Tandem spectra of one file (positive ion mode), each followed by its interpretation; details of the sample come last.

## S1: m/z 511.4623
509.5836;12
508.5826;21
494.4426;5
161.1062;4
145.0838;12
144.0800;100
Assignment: Assigned ions: 161.1062 C10H13N2+, 144.0800 C10H10N+. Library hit: tryptamine-C24:0; C34H58N2O; [M+H]+; CCCCCCCCCCCCCCCCCCCCCCCC(=O)NCCc1c[nH]c2ccccc12. Chain, branch and double-bond positions are not determined. Compound class: Organoheterocyclic compounds / Indoles and derivatives. Retention time: 673 s.

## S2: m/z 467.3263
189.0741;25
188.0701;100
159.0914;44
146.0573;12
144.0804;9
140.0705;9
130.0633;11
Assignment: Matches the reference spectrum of FA 18:2 amide of tryptophan: C29H42N2O3, ion [M+H]+. Retention time: 501 s.

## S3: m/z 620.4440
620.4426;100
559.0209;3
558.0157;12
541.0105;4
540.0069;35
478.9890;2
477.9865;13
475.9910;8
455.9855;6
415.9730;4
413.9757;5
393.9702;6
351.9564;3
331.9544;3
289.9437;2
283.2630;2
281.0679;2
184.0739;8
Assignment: Unknown. Retention time: 487 s.

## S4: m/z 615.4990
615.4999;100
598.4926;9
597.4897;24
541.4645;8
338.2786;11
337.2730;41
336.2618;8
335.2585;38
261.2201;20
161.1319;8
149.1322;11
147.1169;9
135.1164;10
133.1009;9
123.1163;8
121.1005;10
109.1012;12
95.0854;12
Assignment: Ion formula C39H67O5+; adduct and structure open. Likely class: Glycerolipids. (p = 1.00). Retention time: 596 s.

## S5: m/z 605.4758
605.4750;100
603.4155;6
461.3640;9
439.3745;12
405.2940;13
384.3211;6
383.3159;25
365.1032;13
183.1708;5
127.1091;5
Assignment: Assigned ions: 405.2940 C23H42NaO4+, 383.3159 C23H43O4+. Likely formula C35H66O6 ([M+Na]+, ion C35H66NaO6+). Likely class: Glycerolipids. (p = 0.97). Retention time: 741 s.

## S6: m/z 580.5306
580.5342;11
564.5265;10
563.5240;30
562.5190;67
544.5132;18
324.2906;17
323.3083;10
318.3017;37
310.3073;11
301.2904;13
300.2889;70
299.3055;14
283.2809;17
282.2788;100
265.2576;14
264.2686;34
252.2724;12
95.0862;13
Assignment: Likely formula C36H69NO4 ([M+H]+, ion C36H70NO4+). (p = 0.98). Retention time: 638 s.

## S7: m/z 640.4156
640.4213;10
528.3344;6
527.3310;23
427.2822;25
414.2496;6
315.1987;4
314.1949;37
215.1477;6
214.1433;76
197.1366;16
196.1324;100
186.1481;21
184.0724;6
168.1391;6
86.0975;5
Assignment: Assigned ions: 214.1433 C11H20NO3+, 196.1324 C11H18NO2+. Neutral formula C33H57N3O9 ([M+H]+); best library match Enniatin B, SMILES CC(C)C1OC(=O)C(C(C)C)N(C)C(=O)C(C(C)C)OC(=O)C(C(C)C)N(C)C(=O)C(C(C)C)OC(=O)C(C(C)C)N(C)C1=O. Belongs to Organic acids and derivatives > Peptidomimetics. Retention time: 476 s.

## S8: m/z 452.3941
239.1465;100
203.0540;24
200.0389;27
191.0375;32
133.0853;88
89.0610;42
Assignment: Likely formula C24H50O6 ([M+NH4]+, ion C24H54NO6+). Likely class: Organooxygen compounds. (p = 0.93). Retention time: 513 s.
Structure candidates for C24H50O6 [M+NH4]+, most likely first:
CCCCCCCCCCCCCCOCCOCCOCCOCCOCCO 30%
CCCCCCCCCCCCC(C)OCCOCCOCCOCCOCCO (in silico) 6%
CCCCCCCCCCCC(CC)OCCOCCOCCOCCOCCO (in silico) 3%
not listed 61%

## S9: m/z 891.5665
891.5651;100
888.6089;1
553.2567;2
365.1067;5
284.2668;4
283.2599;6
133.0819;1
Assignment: No confident match or formula. Retention time: 522 s.

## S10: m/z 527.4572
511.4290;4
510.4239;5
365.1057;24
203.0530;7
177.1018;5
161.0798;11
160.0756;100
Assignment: [M+H]+, C34H58N2O2, C(CCCCCCCCCCCCCCCCCC)CCCCC(=O)NCCc1c[nH]c2ccc(O)cc12, N-lignoceroyl-5-hydroxytryptamide [level 2] Branching and double-bond position are not determined by this spectrum. Retention time: 632 s.

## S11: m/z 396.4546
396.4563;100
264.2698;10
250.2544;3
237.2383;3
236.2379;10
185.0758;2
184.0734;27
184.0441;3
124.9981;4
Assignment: No annotation. Retention time: 598 s.

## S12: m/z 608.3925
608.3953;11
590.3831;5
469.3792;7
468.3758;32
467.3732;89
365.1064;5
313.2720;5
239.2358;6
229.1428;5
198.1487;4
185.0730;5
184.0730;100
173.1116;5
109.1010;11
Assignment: Ion formula C30H59NO9P+; adduct and structure open. Likely class: Glycerophospholipids. (p = 0.95). Retention time: 478 s.

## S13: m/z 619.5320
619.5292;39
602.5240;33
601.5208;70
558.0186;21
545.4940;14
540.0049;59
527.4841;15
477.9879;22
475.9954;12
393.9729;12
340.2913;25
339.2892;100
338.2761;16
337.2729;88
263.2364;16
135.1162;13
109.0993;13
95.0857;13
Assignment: Likely formula C39H70O5 ([M+H]+, ion C39H71O5+). Likely class: Glycerolipids. (p = 1.00). Retention time: 672 s.

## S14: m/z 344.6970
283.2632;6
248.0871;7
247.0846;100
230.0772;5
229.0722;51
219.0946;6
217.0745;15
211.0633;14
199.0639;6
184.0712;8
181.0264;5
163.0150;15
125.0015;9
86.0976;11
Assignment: Not annotated. Retention time: 482 s.

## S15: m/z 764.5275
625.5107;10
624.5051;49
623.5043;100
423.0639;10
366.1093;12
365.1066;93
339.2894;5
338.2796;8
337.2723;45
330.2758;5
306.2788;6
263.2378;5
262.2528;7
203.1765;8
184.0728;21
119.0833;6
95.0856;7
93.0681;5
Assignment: Ion formula C43H75NO8P+; adduct and structure open. Likely class: Glycerophospholipids. (p = 1.00). Retention time: 633 s.

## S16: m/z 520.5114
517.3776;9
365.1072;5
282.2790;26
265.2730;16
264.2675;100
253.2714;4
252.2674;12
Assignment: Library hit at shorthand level: Cer 18:1;O2/16:0 | C34H67NO3 | [M+H-H2O]+. Retention time: 684 s.

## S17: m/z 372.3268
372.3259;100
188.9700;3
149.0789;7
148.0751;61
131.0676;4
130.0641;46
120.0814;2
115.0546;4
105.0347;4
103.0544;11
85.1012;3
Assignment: Likely formula C25H41NO ([M+H]+, ion C25H42NO+). (p = 0.82). Retention time: 575 s.
Structure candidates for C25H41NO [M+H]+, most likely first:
N-hexadecyl-3-phenylprop-2-enamide, CCCCCCCCCCCCCCCCNC(=O)C=Cc1ccccc1 21%
CCCCCCCCCCCCCCCC[N+]([O-])=CC=Cc1ccccc1 (in silico) 15%
not listed 64%

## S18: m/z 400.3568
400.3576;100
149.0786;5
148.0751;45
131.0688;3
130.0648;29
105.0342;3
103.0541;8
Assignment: Ion C27H46NO+; neutral C27H45NO, RDBE 6; structure open. Retention time: 609 s.

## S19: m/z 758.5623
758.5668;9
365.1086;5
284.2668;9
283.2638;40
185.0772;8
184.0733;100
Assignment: No annotation. Retention time: 530 s.

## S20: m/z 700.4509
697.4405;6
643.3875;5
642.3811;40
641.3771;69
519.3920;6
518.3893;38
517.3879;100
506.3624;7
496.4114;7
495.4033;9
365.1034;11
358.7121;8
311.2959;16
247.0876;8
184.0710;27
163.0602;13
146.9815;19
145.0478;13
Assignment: Peaks explained: 641.3771 C32H59NaO9P+, 146.9815 C2H5NaO4P+. Likely formula C35H68NO9P ([M+Na]+, ion C35H68NNaO9P+). Likely class: Glycerophospholipids. (p = 0.94). Retention time: 521 s.

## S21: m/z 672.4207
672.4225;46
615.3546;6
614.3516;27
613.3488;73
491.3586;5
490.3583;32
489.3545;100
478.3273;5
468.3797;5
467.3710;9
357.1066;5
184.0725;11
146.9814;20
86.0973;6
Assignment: [M+Na]+ of PC 25:1;O, C33H64NO9P. (p = 0.98). Retention time: 482 s.

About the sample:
Source given for the study: food metagenome
Acquired on: maXis
Method: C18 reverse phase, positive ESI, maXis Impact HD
Material: food
Extract: ethanol-water
Project: GFOP - Food - Plate1-26;28
